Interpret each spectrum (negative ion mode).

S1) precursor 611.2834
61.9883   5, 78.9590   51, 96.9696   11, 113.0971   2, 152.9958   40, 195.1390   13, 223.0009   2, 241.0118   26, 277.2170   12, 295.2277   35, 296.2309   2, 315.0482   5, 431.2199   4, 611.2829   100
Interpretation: Ion formula C27H48O13P-; adduct and structure open. Class: Glycerophospholipids. Confidence 0.99. Collision energy 27.5.
Fragment ions: 78.9590 = O3P-; 96.9696 = H2O4P-; 152.9958 = C3H6O5P-; 195.1390 = C12H19O2-; 241.0118 = C6H10O8P-; 611.2829 = precursor

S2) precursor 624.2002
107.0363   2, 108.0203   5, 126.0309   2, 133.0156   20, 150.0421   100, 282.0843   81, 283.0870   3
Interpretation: Ion C30H29F3N7O3S-; neutral C30H30F3N7O3S, RDBE 18; structure open. Collision energy 27.5.
Fragment ions: 108.0203 = C4H2N3O-; 150.0421 = C5H4N5O-

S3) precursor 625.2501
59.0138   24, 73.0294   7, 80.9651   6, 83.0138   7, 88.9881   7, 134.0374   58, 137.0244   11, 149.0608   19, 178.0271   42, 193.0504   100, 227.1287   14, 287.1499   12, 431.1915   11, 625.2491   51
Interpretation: Likely formula C30H42O14 ([M-H]-, ion C30H41O14-). Confidence 0.93. Collision energy 27.5.
Fragment ions: 59.0138 = C2H3O2-; 73.0294 = C3H5O2-; 83.0138 = C4H3O2-; 88.9881 = C2HO4-; 134.0374 = C8H6O2-•; 137.0244 = C7H5O3-; 149.0608 = C9H9O2-; 178.0271 = C9H6O4-•; 193.0504 = C10H9O4-; 625.2491 = precursor

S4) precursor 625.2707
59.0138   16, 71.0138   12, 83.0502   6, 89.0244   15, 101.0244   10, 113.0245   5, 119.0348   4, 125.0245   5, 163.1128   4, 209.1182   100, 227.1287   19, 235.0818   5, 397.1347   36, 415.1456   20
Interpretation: Likely formula C27H46O16 ([M-H]-, ion C27H45O16-). Confidence 0.97. Collision energy 27.5.
Fragment ions: 59.0138 = C2H3O2-; 71.0138 = C3H3O2-; 83.0502 = C5H7O-; 89.0244 = C3H5O3-; 101.0244 = C4H5O3-; 113.0245 = C5H5O3-; 119.0348 = C4H7O4-; 125.0245 = C6H5O3-; 163.1128 = C11H15O-; 209.1182 = C12H17O3-

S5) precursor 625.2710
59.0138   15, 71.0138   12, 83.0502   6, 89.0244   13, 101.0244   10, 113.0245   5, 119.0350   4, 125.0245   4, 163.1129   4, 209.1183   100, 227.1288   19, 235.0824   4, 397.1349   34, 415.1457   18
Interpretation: Likely formula C27H46O16 ([M-H]-, ion C27H45O16-). Confidence 0.97. Collision energy 27.5.
Fragment ions: 59.0138 = C2H3O2-; 71.0138 = C3H3O2-; 83.0502 = C5H7O-; 89.0244 = C3H5O3-; 101.0244 = C4H5O3-; 113.0245 = C5H5O3-; 119.0350 = C4H7O4-; 125.0245 = C6H5O3-; 163.1129 = C11H15O-; 209.1183 = C12H17O3-; 227.1288 = C12H19O4-; 235.0824 = C9H15O7-

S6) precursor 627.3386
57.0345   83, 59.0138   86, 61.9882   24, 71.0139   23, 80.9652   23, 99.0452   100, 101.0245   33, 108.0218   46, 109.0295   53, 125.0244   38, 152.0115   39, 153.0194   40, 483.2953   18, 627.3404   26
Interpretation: Ion formula C32H51O12-; adduct and structure open. Confidence 1.00. Collision energy 27.5.
Fragment ions: 57.0345 = C3H5O-; 59.0138 = C2H3O2-; 71.0139 = C3H3O2-; 99.0452 = C5H7O2-; 101.0245 = C4H5O3-; 108.0218 = C6H4O2-•; 109.0295 = C6H5O2-; 125.0244 = C6H5O3-; 152.0115 = C7H4O4-•; 153.0194 = C7H5O4-; 627.3404 = precursor

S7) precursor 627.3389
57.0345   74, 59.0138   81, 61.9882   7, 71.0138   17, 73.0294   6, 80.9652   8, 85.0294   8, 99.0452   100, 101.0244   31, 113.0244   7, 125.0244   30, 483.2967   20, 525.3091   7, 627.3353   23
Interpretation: Likely formula C32H52O12 ([M-H]-, ion C32H51O12-). Confidence 0.99. Collision energy 27.5.
Fragment ions: 57.0345 = C3H5O-; 59.0138 = C2H3O2-; 71.0138 = C3H3O2-; 73.0294 = C3H5O2-; 85.0294 = C4H5O2-; 99.0452 = C5H7O2-; 101.0244 = C4H5O3-; 113.0244 = C5H5O3-; 125.0244 = C6H5O3-; 483.2967 = C26H43O8- loss of C6H8O4; 525.3091 = C28H45O9- loss of C4H6O3; 627.3353 = precursor

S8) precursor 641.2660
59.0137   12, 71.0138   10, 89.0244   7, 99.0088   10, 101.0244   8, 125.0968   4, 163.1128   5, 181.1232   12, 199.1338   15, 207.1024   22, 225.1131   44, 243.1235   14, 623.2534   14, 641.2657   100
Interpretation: Likely formula C27H46O17 ([M-H]-, ion C27H45O17-). Confidence 0.98. Collision energy 27.5.
Fragment ions: 59.0137 = C2H3O2-; 71.0138 = C3H3O2-; 89.0244 = C3H5O3-; 99.0088 = C4H3O3-; 101.0244 = C4H5O3-; 125.0968 = C8H13O-; 163.1128 = C11H15O-; 181.1232 = C11H17O2-; 199.1338 = C11H19O3-; 225.1131 = C12H17O4-; 641.2657 = precursor

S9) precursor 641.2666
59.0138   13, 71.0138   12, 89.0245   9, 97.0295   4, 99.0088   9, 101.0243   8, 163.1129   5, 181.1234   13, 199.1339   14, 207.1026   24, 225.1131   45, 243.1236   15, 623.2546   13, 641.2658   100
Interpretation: Likely formula C27H46O17 ([M-H]-, ion C27H45O17-). Confidence 0.98. Collision energy 27.5.
Fragment ions: 59.0138 = C2H3O2-; 71.0138 = C3H3O2-; 89.0245 = C3H5O3-; 97.0295 = C5H5O2-; 99.0088 = C4H3O3-; 101.0243 = C4H5O3-; 163.1129 = C11H15O-; 181.1234 = C11H17O2-; 199.1339 = C11H19O3-; 207.1026 = C12H15O3-; 225.1131 = C12H17O4-; 641.2658 = precursor

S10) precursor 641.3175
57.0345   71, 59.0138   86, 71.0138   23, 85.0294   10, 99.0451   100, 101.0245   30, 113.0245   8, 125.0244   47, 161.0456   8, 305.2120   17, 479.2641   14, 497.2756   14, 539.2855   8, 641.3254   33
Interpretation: Likely formula C32H50O13 ([M-H]-, ion C32H49O13-). Confidence 0.99. Collision energy 27.5.
Fragment ions: 57.0345 = C3H5O-; 59.0138 = C2H3O2-; 71.0138 = C3H3O2-; 85.0294 = C4H5O2-; 99.0451 = C5H7O2-; 101.0245 = C4H5O3-; 113.0245 = C5H5O3-; 125.0244 = C6H5O3-; 161.0456 = C6H9O5-; 641.3254 = precursor

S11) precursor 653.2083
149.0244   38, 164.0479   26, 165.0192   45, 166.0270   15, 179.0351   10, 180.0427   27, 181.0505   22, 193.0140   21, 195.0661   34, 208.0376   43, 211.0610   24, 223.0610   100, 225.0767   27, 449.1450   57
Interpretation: Likely formula C30H38O16 ([M-H]-, ion C30H37O16-). Confidence 0.99. Collision energy 27.5.
Fragment ions: 149.0244 = C8H5O3-; 164.0479 = C9H8O3-•; 165.0192 = C8H5O4-; 166.0270 = C8H6O4-•; 179.0351 = C9H7O4-; 180.0427 = C9H8O4-•; 181.0505 = C9H9O4-; 193.0140 = C9H5O5-; 195.0661 = C10H11O4-; 208.0376 = C10H8O5-•; 211.0610 = C10H11O5-; 223.0610 = C11H11O5-; 225.0767 = C11H13O5-

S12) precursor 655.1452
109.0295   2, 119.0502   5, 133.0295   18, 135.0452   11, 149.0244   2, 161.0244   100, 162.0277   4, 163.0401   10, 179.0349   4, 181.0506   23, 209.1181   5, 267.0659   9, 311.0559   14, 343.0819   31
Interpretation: Likely formula C35H28O13 ([M-H]-, ion C35H27O13-). Confidence 0.98. Collision energy 27.5.
Fragment ions: 119.0502 = C8H7O-; 133.0295 = C8H5O2-; 135.0452 = C8H7O2-; 161.0244 = C9H5O3-; 163.0401 = C9H7O3-; 179.0349 = C9H7O4-; 181.0506 = C9H9O4-

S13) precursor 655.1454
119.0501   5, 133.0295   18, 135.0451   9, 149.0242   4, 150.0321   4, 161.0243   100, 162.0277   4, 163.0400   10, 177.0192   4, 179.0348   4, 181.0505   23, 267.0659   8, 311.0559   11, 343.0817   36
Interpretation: Likely formula C35H28O13 ([M-H]-, ion C35H27O13-). Confidence 0.98. Collision energy 27.5.
Fragment ions: 119.0501 = C8H7O-; 133.0295 = C8H5O2-; 135.0451 = C8H7O2-; 149.0242 = C8H5O3-; 161.0243 = C9H5O3-; 163.0400 = C9H7O3-; 181.0505 = C9H9O4-

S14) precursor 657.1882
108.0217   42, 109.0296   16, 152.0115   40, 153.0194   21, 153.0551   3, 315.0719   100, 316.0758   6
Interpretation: Level 4: C25H29F3N8O10 | [M-H]-. Collision energy 27.5.
Fragment ions: 109.0296 = C6H5O2-; 153.0194 = C7H5O4-

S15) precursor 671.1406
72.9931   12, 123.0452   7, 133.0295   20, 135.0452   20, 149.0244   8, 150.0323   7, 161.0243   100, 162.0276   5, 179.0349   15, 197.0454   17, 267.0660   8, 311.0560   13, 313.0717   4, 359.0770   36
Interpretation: Likely formula C35H28O14 ([M-H]-, ion C35H27O14-). Confidence 0.98. Collision energy 27.5.
Fragment ions: 72.9931 = C2HO3-; 123.0452 = C7H7O2-; 133.0295 = C8H5O2-; 135.0452 = C8H7O2-; 149.0244 = C8H5O3-; 161.0243 = C9H5O3-; 179.0349 = C9H7O4-; 197.0454 = C9H9O5-

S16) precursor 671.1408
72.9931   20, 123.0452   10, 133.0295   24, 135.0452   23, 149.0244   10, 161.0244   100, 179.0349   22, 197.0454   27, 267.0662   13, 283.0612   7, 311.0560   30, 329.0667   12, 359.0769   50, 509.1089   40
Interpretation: Ion formula C35H27O14-; adduct and structure open. Confidence 0.99. Collision energy 27.5.
Fragment ions: 72.9931 = C2HO3-; 123.0452 = C7H7O2-; 133.0295 = C8H5O2-; 135.0452 = C8H7O2-; 149.0244 = C8H5O3-; 161.0244 = C9H5O3-; 179.0349 = C9H7O4-; 197.0454 = C9H9O5-; 283.0612 = C16H11O5-

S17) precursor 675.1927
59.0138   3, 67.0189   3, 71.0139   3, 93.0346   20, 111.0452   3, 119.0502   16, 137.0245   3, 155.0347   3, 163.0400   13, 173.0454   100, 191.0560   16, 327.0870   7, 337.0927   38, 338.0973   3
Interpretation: Ion formula C32H35O16-; adduct and structure open. Confidence 0.95. Collision energy 27.5.
Fragment ions: 93.0346 = C6H5O-; 119.0502 = C8H7O-; 163.0400 = C9H7O3-; 173.0454 = C7H9O5-; 191.0560 = C7H11O6-

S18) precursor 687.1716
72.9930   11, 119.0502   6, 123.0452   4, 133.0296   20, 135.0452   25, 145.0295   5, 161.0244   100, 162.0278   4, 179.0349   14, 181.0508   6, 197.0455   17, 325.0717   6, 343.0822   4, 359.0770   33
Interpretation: Likely formula C36H32O14 ([M-H]-, ion C36H31O14-). Confidence 0.98. Collision energy 27.5.
Fragment ions: 72.9930 = C2HO3-; 119.0502 = C8H7O-; 133.0296 = C8H5O2-; 135.0452 = C8H7O2-; 145.0295 = C9H5O2-; 161.0244 = C9H5O3-; 179.0349 = C9H7O4-; 181.0508 = C9H9O4-; 197.0455 = C9H9O5-
Ranked candidates for C36H32O14 [M-H]-: O=C(O)C(Cc1ccc(O)c(O)c1)OC(=O)C1C(C(=O)OC(Cc2ccc(O)cc2)C(=O)O)C(c2ccc(O)c(O)c2)C1c1ccc(O)cc1 (in silico), p=19%; O=C(O)C(Cc1ccc(O)cc1)OC(=O)C1C(C(=O)OC(Cc2ccc(O)c(O)c2)C(=O)O)C(c2ccc(O)c(O)c2)C1c1ccc(O)cc1 (in silico), p=3%; other, p=78%

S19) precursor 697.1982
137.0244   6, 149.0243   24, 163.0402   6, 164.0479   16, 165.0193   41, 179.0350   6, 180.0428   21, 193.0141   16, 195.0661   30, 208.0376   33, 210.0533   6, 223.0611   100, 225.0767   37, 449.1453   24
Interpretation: Likely formula C31H38O18 ([M-H]-, ion C31H37O18-). Confidence 0.97. Collision energy 27.5.
Fragment ions: 137.0244 = C7H5O3-; 149.0243 = C8H5O3-; 163.0402 = C9H7O3-; 164.0479 = C9H8O3-•; 165.0193 = C8H5O4-; 179.0350 = C9H7O4-; 180.0428 = C9H8O4-•; 193.0141 = C9H5O5-; 195.0661 = C10H11O4-; 208.0376 = C10H8O5-•; 223.0611 = C11H11O5-; 225.0767 = C11H13O5-

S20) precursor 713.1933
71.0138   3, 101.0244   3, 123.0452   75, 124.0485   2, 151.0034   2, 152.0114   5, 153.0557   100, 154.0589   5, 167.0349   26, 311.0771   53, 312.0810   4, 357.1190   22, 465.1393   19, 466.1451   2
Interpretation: Likely formula C31H38O19 ([M-H]-, ion C31H37O19-). Confidence 0.98. Collision energy 27.5.
Fragment ions: 123.0452 = C7H7O2-; 153.0557 = C8H9O3-; 167.0349 = C8H7O4-

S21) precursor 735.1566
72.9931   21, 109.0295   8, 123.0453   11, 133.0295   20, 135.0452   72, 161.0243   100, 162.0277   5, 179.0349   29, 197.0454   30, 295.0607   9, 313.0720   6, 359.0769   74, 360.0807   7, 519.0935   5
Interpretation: Likely formula C36H32O17 ([M-H]-, ion C36H31O17-). Confidence 0.93. Collision energy 27.5.
Fragment ions: 72.9931 = C2HO3-; 109.0295 = C6H5O2-; 123.0453 = C7H7O2-; 133.0295 = C8H5O2-; 135.0452 = C8H7O2-; 161.0243 = C9H5O3-; 179.0349 = C9H7O4-; 197.0454 = C9H9O5-; 313.0720 = C17H13O6-; 519.0935 = C27H19O11-

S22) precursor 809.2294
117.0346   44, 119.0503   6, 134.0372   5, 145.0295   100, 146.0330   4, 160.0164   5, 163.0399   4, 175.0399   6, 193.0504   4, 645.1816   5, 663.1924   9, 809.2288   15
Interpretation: Likely formula C40H42O18 ([M-H]-, ion C40H41O18-). Confidence 1.00. Collision energy 27.5.
Fragment ions: 117.0346 = C8H5O-; 119.0503 = C8H7O-; 145.0295 = C9H5O2-; 163.0399 = C9H7O3-; 175.0399 = C10H7O3-; 193.0504 = C10H9O4-; 809.2288 = precursor
Ranked candidates for C40H42O18 [M-H]-: Lapathoside C, COc1cc(C=CC(=O)OCC2OC(OC3(CO)OC(COC(=O)C=Cc4ccc(O)cc4)C(O)C3OC(=O)C=Cc3ccc(O)cc3)C(O)C(O)C2O)ccc1O, p=5%; COc1cc(C=CC(=O)OCC2OC(COC(=O)C=Cc3ccc(O)cc3)(OC3OC(CO)C(O)C(O)C3O)C(OC(=O)C=Cc3ccc(O)cc3)C2O)ccc1O, p=4%; COc1cc(C=CC(=O)OC2C(O)C(COC(=O)C=Cc3ccc(O)cc3)OC2(COC(=O)C=Cc2ccc(O)cc2)OC2OC(CO)C(O)C(O)C2O)ccc1O, p=3%; COc1cc(C=CC(=O)OCC2OC(CO)(OC3OC(COC(=O)C=Cc4ccc(O)cc4)C(O)C(O)C3O)C(OC(=O)C=Cc3ccc(O)cc3)C2O)ccc1O (in silico), p=3%; other, p=85%

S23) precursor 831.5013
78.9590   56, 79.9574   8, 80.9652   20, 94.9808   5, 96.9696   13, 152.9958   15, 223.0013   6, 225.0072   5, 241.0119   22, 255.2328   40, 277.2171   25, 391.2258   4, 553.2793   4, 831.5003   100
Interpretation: Lipid: PI 16:0_18:3 (C43H77O13P, [M-H]-). Chain lengths come from the fragments; sn-positions and double-bond positions are open. Collision energy 27.5.
Fragment ions: 78.9590 = O3P-; 96.9696 = H2O4P-; 152.9958 = C3H6O5P-; 223.0013 = C6H8O7P-; 241.0119 = C6H10O8P-; 391.2258 = C19H36O6P-; 553.2793 = C25H46O11P-; 831.5003 = precursor

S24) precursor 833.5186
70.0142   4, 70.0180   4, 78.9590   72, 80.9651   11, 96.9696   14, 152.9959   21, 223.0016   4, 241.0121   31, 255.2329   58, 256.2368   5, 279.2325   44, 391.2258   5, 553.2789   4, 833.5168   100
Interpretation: Fragments are those of a phosphatidylinositol. Mass fits PI 16:0_18:2, C43H79O13P, as [M-H]-. Double-bond positions are not determined. Collision energy 27.5.
Fragment ions: 78.9590 = O3P-; 96.9696 = H2O4P-; 152.9959 = C3H6O5P-; 223.0016 = C6H8O7P-; 241.0121 = C6H10O8P-; 255.2329 = C16H31O2-; 391.2258 = C19H36O6P-; 553.2789 = C25H46O11P-; 833.5168 = precursor

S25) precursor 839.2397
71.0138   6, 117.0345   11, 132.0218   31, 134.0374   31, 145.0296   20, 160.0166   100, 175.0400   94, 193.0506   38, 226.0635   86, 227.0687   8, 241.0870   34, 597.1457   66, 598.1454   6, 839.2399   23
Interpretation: Ion formula C41H43O19-; adduct and structure open. Confidence 0.97. Collision energy 27.5.
Fragment ions: 71.0138 = C3H3O2-; 117.0345 = C8H5O-; 134.0374 = C8H6O2-•; 145.0296 = C9H5O2-; 175.0400 = C10H7O3-; 193.0506 = C10H9O4-; 226.0635 = C14H10O3-•; 241.0870 = C15H13O3-; 839.2399 = precursor

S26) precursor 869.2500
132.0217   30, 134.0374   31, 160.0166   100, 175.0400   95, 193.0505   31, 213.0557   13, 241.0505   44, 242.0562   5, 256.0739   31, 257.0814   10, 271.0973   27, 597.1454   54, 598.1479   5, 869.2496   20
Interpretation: Ion formula C42H45O20-; adduct and structure open. Confidence 0.98. Collision energy 27.5.
Fragment ions: 134.0374 = C8H6O2-•; 175.0400 = C10H7O3-; 193.0505 = C10H9O4-; 213.0557 = C13H9O3-; 869.2496 = precursor

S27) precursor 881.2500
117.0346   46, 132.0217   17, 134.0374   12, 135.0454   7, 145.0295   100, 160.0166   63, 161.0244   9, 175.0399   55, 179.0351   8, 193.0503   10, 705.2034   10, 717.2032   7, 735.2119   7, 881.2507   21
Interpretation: Likely formula C43H46O20 ([M-H]-, ion C43H45O20-). Confidence 1.00. Collision energy 27.5.
Fragment ions: 117.0346 = C8H5O-; 134.0374 = C8H6O2-•; 135.0454 = C8H7O2-; 145.0295 = C9H5O2-; 161.0244 = C9H5O3-; 175.0399 = C10H7O3-; 179.0351 = C9H7O4-; 193.0503 = C10H9O4-; 735.2119 = C41H35O13- loss of C2H10O7; 881.2507 = precursor

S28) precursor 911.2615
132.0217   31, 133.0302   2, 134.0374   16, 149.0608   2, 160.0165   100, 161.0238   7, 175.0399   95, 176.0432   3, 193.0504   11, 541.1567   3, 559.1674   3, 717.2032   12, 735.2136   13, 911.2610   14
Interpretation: Likely formula C44H48O21 ([M-H]-, ion C44H47O21-). Confidence 0.98. Collision energy 27.5.
Fragment ions: 134.0374 = C8H6O2-•; 175.0399 = C10H7O3-; 193.0504 = C10H9O4-; 911.2610 = precursor

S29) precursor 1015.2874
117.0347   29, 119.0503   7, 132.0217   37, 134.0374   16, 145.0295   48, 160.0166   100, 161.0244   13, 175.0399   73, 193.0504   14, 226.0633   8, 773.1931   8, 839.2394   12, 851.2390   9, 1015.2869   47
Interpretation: Likely formula C51H52O22 ([M-H]-, ion C51H51O22-). Confidence 1.00. Collision energy 27.5.
Fragment ions: 117.0347 = C8H5O-; 119.0503 = C8H7O-; 134.0374 = C8H6O2-•; 145.0295 = C9H5O2-; 161.0244 = C9H5O3-; 175.0399 = C10H7O3-; 193.0504 = C10H9O4-; 839.2394 = C48H39O14- loss of C3H12O8; 851.2390 = C49H39O14- loss of C2H12O8; 1015.2869 = precursor

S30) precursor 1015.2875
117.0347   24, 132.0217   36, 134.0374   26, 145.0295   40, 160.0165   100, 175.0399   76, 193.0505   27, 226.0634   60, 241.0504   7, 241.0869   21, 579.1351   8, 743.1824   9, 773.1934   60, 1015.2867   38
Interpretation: Ion formula C51H51O22-; adduct and structure open. Confidence 1.00. Collision energy 27.5.
Fragment ions: 117.0347 = C8H5O-; 134.0374 = C8H6O2-•; 145.0295 = C9H5O2-; 175.0399 = C10H7O3-; 193.0505 = C10H9O4-; 226.0634 = C14H10O3-•; 241.0869 = C15H13O3-; 1015.2867 = precursor

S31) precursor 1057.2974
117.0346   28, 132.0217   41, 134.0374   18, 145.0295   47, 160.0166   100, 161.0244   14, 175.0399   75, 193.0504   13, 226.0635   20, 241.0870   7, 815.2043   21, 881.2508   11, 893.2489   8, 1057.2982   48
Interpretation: Likely formula C53H54O23 ([M-H]-, ion C53H53O23-). Confidence 0.95. Collision energy 27.5.
Fragment ions: 117.0346 = C8H5O-; 134.0374 = C8H6O2-•; 145.0295 = C9H5O2-; 161.0244 = C9H5O3-; 175.0399 = C10H7O3-; 193.0504 = C10H9O4-; 226.0635 = C14H10O3-•; 241.0870 = C15H13O3-; 815.2043 = C38H39O20-; 881.2508 = C50H41O15- loss of C3H12O8; 893.2489 = C51H41O15- loss of C2H12O8; 1057.2982 = precursor

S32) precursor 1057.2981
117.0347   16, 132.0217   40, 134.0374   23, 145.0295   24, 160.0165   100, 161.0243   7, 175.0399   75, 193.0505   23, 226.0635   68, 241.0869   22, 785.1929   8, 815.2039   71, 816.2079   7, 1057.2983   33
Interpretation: Ion formula C53H53O23-; adduct and structure open. Class: Carboxylic acids and derivatives. Confidence 0.98. Collision energy 27.5.
Fragment ions: 117.0347 = C8H5O-; 134.0374 = C8H6O2-•; 145.0295 = C9H5O2-; 161.0243 = C9H5O3-; 175.0399 = C10H7O3-; 193.0505 = C10H9O4-; 226.0635 = C14H10O3-•; 241.0869 = C15H13O3-; 785.1929 = C44H33O14-; 1057.2983 = precursor

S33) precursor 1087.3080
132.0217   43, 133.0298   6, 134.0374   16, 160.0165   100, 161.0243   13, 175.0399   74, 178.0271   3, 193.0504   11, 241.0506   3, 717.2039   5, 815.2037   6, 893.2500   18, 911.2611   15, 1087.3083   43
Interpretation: Likely formula C54H56O24 ([M-H]-, ion C54H55O24-). Class: Carboxylic acids and derivatives. Confidence 0.97. Collision energy 27.5.
Fragment ions: 133.0298 = C8H5O2-; 134.0374 = C8H6O2-•; 161.0243 = C9H5O3-; 175.0399 = C10H7O3-; 193.0504 = C10H9O4-; 717.2039 = C34H37O17-; 815.2037 = C45H35O15-; 893.2500 = C51H41O15- loss of C3H14O9; 911.2611 = C51H43O16- loss of C3H12O8; 1087.3083 = precursor

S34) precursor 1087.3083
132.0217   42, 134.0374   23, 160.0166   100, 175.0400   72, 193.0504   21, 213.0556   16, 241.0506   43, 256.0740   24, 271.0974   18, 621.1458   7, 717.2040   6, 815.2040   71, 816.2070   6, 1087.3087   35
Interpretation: Likely formula C54H56O24 ([M-H]-, ion C54H55O24-). Class: Carboxylic acids and derivatives. Confidence 0.96. Collision energy 27.5.
Fragment ions: 134.0374 = C8H6O2-•; 175.0400 = C10H7O3-; 193.0504 = C10H9O4-; 213.0556 = C13H9O3-; 241.0506 = C14H9O4-; 717.2040 = C34H37O17-; 1087.3087 = precursor

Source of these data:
Organism listed for the study: Canna indica
Mass spectrometer: Q Exactive
Dataset: Reference metabolome of Canna indica, several tissues, redundant spectra removed
